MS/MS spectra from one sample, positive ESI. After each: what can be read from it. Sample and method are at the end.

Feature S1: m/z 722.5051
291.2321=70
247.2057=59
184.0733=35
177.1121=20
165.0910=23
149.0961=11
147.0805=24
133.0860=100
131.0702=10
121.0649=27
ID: Assigned ions: 291.2321 C19H31O2+, 247.2057 C17H27O+, 165.0910 C10H13O2+, 147.0805 C10H11O+, 133.0860 C6H13O3+, 121.0649 C8H9O+. C37H72NO12+ fits the precursor and fragments; [M+NH4]+ of C37H68O12. Structure not assigned. RT = 16.4 min

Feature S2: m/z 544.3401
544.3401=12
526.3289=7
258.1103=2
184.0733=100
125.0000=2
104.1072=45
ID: Assigned ions: 184.0733 C5H15NO4P+, 104.1072 C5H14NO+. Fragments are those of a lysophosphatidylcholine. Mass fits LPC 20:4, C28H50NO7P, as [M+H]+. RT = 17.1 min

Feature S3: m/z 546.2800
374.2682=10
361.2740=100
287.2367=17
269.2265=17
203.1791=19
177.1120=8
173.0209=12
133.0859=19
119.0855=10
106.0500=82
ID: Main product ions: 361.2740 C23H37O3+, 203.1791 C15H23+, 106.0500 C3H8NO3+. Lipid LPS 20:4 (C26H44NO9P, [M+H]+); chains and positions are not fixed. RT = 11.9 min

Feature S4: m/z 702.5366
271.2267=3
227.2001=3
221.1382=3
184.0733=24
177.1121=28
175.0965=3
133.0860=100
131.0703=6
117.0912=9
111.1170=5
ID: Main product ions: 177.1121 C8H17O4+, 133.0860 C6H13O3+, 131.0703 C6H11O3+, 117.0912 C6H13O2+. Likely formula C35H72O12 ([M+NH4]+, ion C35H76NO12+). Class: Organooxygen compounds. RT = 17.0 min.
Chance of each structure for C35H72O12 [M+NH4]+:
  CCCCCCCCCCCCCOCCOCCOCCOCCOCCOCCOCCOCCOCCOCCOCCO: 13%
  CC(C)CCCCCCCCCCOCCOCCOCCOCCOCCOCCOCCOCCOCCOCCOCCO: 11%
  not listed: 76%

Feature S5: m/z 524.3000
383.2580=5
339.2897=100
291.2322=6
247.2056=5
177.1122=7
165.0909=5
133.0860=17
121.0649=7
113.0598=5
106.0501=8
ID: Main product ions: 339.2897 C21H39O3+, 177.1122 C8H17O4+, 133.0860 C6H13O3+, 106.0501 C3H8NO3+. Ion formula C24H47NO9P+; adduct and structure open. Class: Glycerophospholipids. RT = 13.6 min

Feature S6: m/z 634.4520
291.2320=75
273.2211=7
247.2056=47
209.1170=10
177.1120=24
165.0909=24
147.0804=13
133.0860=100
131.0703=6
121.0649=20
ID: Fragments: 291.2320 C19H31O2+, 247.2056 C17H27O+, 177.1120 C8H17O4+, 165.0909 C10H13O2+, 133.0860 C6H13O3+, 121.0649 C8H9O+. [M+NH4]+ of C33H60O10: Nonoxynol-9, CCCCCCCCCc1ccc(OCCOCCOCCOCCOCCOCCOCCOCCOCCO)cc1, or an isomer much like it. RT = 16.0 min.
Chance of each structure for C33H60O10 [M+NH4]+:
  Nonoxynol-9, CCCCCCCCCc1ccc(OCCOCCOCCOCCOCCOCCOCCOCCOCCO)cc1: 26%
  CCC(C)CCC(CC)c1ccc(OCCOCCOCCOCCOCCOCCOCCOCCOCCO)cc1: 7%
  CCC(C)CC(C)(CC)c1ccc(OCCOCCOCCOCCOCCOCCOCCOCCOCCO)cc1: 6%
  CCCCCCC(C)(C)c1ccc(OCCOCCOCCOCCOCCOCCOCCOCCOCCO)cc1: 5%
  not listed: 56%

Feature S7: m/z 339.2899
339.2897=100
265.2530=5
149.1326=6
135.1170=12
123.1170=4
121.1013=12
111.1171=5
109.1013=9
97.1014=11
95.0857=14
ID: Fragments: 135.1170 C10H15+, 121.1013 C9H13+, 95.0857 C7H11+. Ion formula C21H39O3+; adduct and structure open. RT = 13.5 min

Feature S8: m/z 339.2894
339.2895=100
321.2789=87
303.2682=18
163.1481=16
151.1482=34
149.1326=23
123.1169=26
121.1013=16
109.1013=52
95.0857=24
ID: Assigned ions: 321.2789 C21H37O2+, 151.1482 C11H19+, 149.1326 C11H17+, 123.1169 C9H15+, 109.1013 C8H13+, 95.0857 C7H11+. Ion formula C21H39O3+; adduct and structure open. RT = 15.5 min

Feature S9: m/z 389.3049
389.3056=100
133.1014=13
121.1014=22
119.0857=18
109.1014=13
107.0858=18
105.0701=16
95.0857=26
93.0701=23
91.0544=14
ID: Assigned ions: 95.0857 C7H11+, 93.0701 C7H9+. Ion formula C25H41O3+; adduct and structure open. RT = 15.4 min

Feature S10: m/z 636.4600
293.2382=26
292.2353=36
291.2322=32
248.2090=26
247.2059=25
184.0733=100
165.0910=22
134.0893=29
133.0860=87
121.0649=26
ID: Assigned ions: 291.2322 C19H31O2+, 184.0733 C5H15NO4P+. PC 25:0, C33H66NO8P, [M+H]+; phosphatidylcholine by its class-specific fragments. RT = 16.5 min

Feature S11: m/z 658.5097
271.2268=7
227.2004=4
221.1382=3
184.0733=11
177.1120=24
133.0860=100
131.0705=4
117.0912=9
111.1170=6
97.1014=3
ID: Assigned ions: 271.2268 C16H31O3+, 177.1120 C8H17O4+, 133.0860 C6H13O3+, 131.0705 C6H11O3+, 117.0912 C6H13O2+, 111.1170 C8H15+. Likely formula C33H68O11 ([M+NH4]+, ion C33H72NO11+). Class: Organooxygen compounds. RT = 17.3 min.
Chance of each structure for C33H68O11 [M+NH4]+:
  CC(C)CCCCCCCCCCOCCOCCOCCOCCOCCOCCOCCOCCOCCOCCO: 24%
  C13-Alcohol-10-ethoxylate, CCCCCCCCCCCCCOCCOCCOCCOCCOCCOCCOCCOCCOCCOCCO: 20%
  not listed: 56%

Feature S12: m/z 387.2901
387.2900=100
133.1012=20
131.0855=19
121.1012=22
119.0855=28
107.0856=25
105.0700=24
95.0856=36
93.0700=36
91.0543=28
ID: Assigned ions: 119.0855 C9H11+, 107.0856 C8H11+, 105.0700 C8H9+, 95.0856 C7H11+, 93.0700 C7H9+, 91.0543 C7H7+. Ion formula C25H39O3+; adduct and structure open. RT = 16.8 min

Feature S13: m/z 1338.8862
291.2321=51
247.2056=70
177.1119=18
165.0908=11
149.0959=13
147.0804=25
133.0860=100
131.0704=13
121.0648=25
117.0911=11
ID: Unknown. RT = 13.8 min

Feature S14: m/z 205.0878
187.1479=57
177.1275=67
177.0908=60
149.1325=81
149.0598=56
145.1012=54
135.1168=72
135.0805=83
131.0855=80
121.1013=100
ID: Fragments: 177.0908 C11H13O2+, 135.0805 C9H11O+, 131.0855 C10H11+, 121.1013 C9H13+. Ion formula C12H13O3+; adduct and structure open. RT = 13.8 min

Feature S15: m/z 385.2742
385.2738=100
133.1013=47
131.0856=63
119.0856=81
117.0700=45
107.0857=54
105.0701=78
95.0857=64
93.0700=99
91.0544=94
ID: Main product ions: 119.0856 C9H11+, 105.0701 C8H9+, 93.0700 C7H9+, 91.0544 C7H7+. Ion formula C25H37O3+; adduct and structure open. RT = 15.2 min

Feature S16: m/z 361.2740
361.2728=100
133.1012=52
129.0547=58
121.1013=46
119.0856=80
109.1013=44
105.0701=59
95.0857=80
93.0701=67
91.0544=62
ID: Ion formula C23H37O3+; adduct and structure open. RT = 16.9 min

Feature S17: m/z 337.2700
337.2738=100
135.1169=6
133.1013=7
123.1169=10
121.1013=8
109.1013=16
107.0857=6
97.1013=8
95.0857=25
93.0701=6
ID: Peaks explained: 123.1169 C9H15+, 121.1013 C9H13+, 109.1013 C8H13+, 95.0857 C7H11+. Ion formula C21H37O3+; adduct and structure open. RT = 16.0 min

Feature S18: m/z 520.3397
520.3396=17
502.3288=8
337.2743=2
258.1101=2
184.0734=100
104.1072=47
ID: Fragments: 502.3288 C26H49NO6P+, 184.0734 C5H15NO4P+, 104.1072 C5H14NO+. Level 3: LPC 18:2 | C26H50NO7P | [M+H]+. Double-bond position and branching are not determined. RT = 16.3 min

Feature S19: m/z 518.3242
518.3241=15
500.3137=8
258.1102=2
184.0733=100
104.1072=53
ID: Fragment formulas: 500.3137 C26H47NO6P+, 184.0733 C5H15NO4P+, 104.1072 C5H14NO+. [M+H]+ of LPC 18:3, C26H48NO7P (rule-based lipid annotation). The chain is known only by its carbons and double bonds. RT = 14.3 min

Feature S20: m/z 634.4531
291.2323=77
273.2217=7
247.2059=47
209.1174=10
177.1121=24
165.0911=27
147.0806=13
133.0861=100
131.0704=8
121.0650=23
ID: Main product ions: 291.2323 C19H31O2+, 133.0861 C6H13O3+. [M+NH4]+ of C33H60O10: Nonoxynol-9, CCCCCCCCCc1ccc(OCCOCCOCCOCCOCCOCCOCCOCCOCCO)cc1, or an isomer much like it. Class: Phenol ethers. RT = 15.1 min.
Chance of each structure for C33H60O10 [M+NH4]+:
  Nonoxynol-9, CCCCCCCCCc1ccc(OCCOCCOCCOCCOCCOCCOCCOCCOCCO)cc1: 26%
  CCC(C)CCC(CC)c1ccc(OCCOCCOCCOCCOCCOCCOCCOCCOCCO)cc1: 7%
  CCC(C)CC(C)(CC)c1ccc(OCCOCCOCCOCCOCCOCCOCCOCCOCCO)cc1: 6%
  CCCCCCC(C)(C)c1ccc(OCCOCCOCCOCCOCCOCCOCCOCCOCCO)cc1: 5%
  not listed: 56%

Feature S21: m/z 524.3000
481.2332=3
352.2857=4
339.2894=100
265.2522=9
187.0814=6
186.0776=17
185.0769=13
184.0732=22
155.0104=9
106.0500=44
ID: Likely formula C24H46NO9P ([M+H]+, ion C24H47NO9P+). Class: Glycerophospholipids. RT = 15.6 min

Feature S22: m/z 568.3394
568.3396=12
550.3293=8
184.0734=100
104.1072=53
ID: Fragments: 550.3293 C30H49NO6P+, 184.0734 C5H15NO4P+, 104.1072 C5H14NO+. Level 3: LPC 22:6 | C30H50NO7P | [M+H]+. RT = 15.5 min

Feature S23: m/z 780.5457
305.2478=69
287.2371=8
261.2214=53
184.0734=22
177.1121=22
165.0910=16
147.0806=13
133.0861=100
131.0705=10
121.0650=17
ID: Main product ions: 305.2478 C20H33O2+, 133.0861 C6H13O3+. Likely formula C40H74O13 ([M+NH4]+, ion C40H78NO13+). Class: Phenol ethers. RT = 16.4 min.
Chance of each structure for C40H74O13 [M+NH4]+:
  CCCCCCCCCCc1ccc(OCCOCCOCCOCCOCCOCCOCCOCCOCCOCCOCCOCCO)cc1 (in silico): 21%
  CCCCCCCCCc1cc(C)ccc1OCCOCCOCCOCCOCCOCCOCCOCCOCCOCCOCCOCCO: 3%
  not listed: 76%

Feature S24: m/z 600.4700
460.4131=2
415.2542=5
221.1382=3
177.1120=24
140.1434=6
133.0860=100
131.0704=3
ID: Peaks explained: 415.2542 C18H39O10+, 177.1120 C8H17O4+, 133.0860 C6H13O3+. [M+NH4]+ of C30H62O10: Polidocanol, CCCCCCCCCCCCOCCOCCOCCOCCOCCOCCOCCOCCOCCO, or an isomer much like it. Class: Organooxygen compounds. RT = 15.3 min.
Chance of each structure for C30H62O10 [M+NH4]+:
  Polidocanol, CCCCCCCCCCCCOCCOCCOCCOCCOCCOCCOCCOCCOCCO: 44%
  not listed: 56%

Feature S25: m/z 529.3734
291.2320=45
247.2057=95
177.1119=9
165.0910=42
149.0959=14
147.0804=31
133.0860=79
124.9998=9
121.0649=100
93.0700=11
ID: Main product ions: 291.2320 C19H31O2+, 247.2057 C17H27O+, 165.0910 C10H13O2+, 121.0649 C8H9O+. Likely formula C29H52O8 ([M+H]+, ion C29H53O8+). RT = 16.4 min.
Chance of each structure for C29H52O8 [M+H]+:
  CCCCCCCCCc1ccc(OCCOCCOCCOCCOCCOCCOCCO)cc1: 50%
  CCCCCCCCCc1ccccc1OCCOCCOCCOCCOCCOCCOCCO: 7%
  not listed: 43%

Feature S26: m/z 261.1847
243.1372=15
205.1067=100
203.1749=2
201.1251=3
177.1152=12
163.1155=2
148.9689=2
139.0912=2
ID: Not annotated. RT = 16.4 min

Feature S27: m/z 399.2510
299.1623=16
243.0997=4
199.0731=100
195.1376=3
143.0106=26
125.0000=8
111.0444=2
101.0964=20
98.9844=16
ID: Assigned ions: 299.1623 C12H28O6P+, 199.0731 C6H16O5P+, 143.0106 C2H8O5P+. Tentative: Tri(butoxyethyl)phosphate (C18H39O7P, [M+H]+), CCCCOCCOP(=O)(OCCOCCCC)OCCOCCCC, or a close isomer. RT = 14.0 min

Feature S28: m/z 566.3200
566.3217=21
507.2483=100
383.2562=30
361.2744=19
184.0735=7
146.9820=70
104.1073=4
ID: Fragments: 507.2483 C25H41NaO7P+, 146.9820 C2H5NaO4P+. Likely formula C28H50NO7P ([M+Na]+, ion C28H50NNaO7P+). RT = 15.2 min

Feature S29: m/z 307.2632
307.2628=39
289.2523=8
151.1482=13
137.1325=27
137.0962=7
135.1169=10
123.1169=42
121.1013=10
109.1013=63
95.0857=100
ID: Fragments: 109.1013 C8H13+, 95.0857 C7H11+. Ion formula C20H35O2+; adduct and structure open. RT = 15.9 min

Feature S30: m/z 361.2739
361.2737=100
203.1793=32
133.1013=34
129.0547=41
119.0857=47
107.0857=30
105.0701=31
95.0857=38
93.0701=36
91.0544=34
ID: Fragments: 129.0547 C6H9O3+, 119.0857 C9H11+, 95.0857 C7H11+. Ion formula C23H37O3+; adduct and structure open. RT = 15.8 min

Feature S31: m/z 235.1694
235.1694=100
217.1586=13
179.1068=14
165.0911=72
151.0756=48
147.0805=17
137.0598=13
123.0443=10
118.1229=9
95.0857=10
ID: Assigned ions: 179.1068 C11H15O2+, 165.0911 C10H13O2+, 151.0756 C9H11O2+, 147.0805 C10H11O+. Likely formula C15H22O2 ([M+H]+, ion C15H23O2+). Class: Organooxygen compounds. RT = 15.0 min

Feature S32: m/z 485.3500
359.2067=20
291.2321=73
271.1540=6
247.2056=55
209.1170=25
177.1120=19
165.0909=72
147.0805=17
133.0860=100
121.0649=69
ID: Assigned ions: 359.2067 C18H31O7+, 291.2321 C19H31O2+, 247.2056 C17H27O+, 209.1170 C12H17O3+, 165.0909 C10H13O2+, 121.0649 C8H9O+. Likely formula C27H48O7 ([M+H]+, ion C27H49O7+). RT = 16.9 min.
Chance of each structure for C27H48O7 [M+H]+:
  CCCCCCCCCc1ccc(OCCOCCOCCOCCOCCOCCO)cc1: 44%
  CCCCCCC(C)(C)c1ccc(OCCOCCOCCOCCOCCOCCO)cc1: 11%
  CCCCCCCCCc1ccccc1OCCOCCOCCOCCOCCOCCO: 9%
  CCC(C)CCC(CC)c1ccc(OCCOCCOCCOCCOCCOCCO)cc1: 5%
  not listed: 31%

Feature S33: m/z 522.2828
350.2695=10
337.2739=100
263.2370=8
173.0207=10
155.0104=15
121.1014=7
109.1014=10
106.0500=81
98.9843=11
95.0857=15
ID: Main product ions: 350.2695 C21H36NO3+, 337.2739 C21H37O3+, 155.0104 C3H8O5P+, 106.0500 C3H8NO3+, 98.9843 H4O4P+, 95.0857 C7H11+. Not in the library, but it fragments like LPS 18:0 offset by -4.0313 = -H4. 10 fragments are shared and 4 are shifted. That gives C24H44NO9P ([M+H]+). Suggests four fewer hydrogens (two more double bonds or rings). Treat the relationship as a lead only. RT = 11.8 min

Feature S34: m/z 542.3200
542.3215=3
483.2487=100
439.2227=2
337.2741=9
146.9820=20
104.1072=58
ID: Main product ions: 483.2487 C23H41NaO7P+, 104.1072 C5H14NO+. Likely formula C26H50NO7P ([M+Na]+, ion C26H50NNaO7P+). Class: Glycerophospholipids. RT = 16.4 min

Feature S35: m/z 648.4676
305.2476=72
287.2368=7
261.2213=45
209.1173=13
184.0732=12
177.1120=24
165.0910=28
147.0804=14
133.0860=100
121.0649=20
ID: Assigned ions: 305.2476 C20H33O2+, 261.2213 C18H29O+. Likely formula C34H62O10 ([M+NH4]+, ion C34H66NO10+). RT = 17.0 min.
Chance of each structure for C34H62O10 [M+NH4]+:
  CCCCCCCCCCc1ccc(OCCOCCOCCOCCOCCOCCOCCOCCOCCO)cc1 (in silico): 15%
  not listed: 85%

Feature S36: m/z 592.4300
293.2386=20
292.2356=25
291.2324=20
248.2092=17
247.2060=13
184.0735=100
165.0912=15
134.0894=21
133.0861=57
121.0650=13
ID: Main product ions: 291.2324 C19H31O2+, 184.0735 C5H15NO4P+, 165.0912 C10H13O2+, 121.0650 C8H9O+. Lipid: LPC 23:1 (C31H62NO7P, [M+H]+). RT = 15.9 min

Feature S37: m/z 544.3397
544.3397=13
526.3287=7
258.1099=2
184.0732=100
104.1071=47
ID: lysophosphatidylcholine; LPC 20:4; C28H50NO7P; [M+H]+. RT = 16.1 min

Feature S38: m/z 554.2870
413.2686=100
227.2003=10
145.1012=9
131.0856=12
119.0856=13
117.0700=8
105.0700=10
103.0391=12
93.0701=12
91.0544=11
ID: Fragments: 119.0856 C9H11+, 93.0701 C7H9+. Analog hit: LPE 22:6 | [M+H]+ | delta +27.9949 | +CO. (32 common, 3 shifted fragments) Ion C28H45NO8P+, neutral C28H44NO8P. The scaffold is a hypothesis. RT = 16.6 min

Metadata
Sample origin: Mus musculus; MERS coronavirus
MS platform: LTQ Orbitrap Velos
Preparation in this study: MPLEx chloroform/methanol extraction of lung homogenate; lipid (organic) phase analysed by LC-MS/MS on an LTQ Orbitrap Velos, positive mode, HSS T3 column.
Material: lung
Treatment: icMERS-CoV MA1 infection, 5x10^4 pfu
Dose: 5x10^4 pfu
Time: day 2
Method: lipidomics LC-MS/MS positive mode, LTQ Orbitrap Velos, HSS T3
Strain: C57BL/6J-hDPP4
Data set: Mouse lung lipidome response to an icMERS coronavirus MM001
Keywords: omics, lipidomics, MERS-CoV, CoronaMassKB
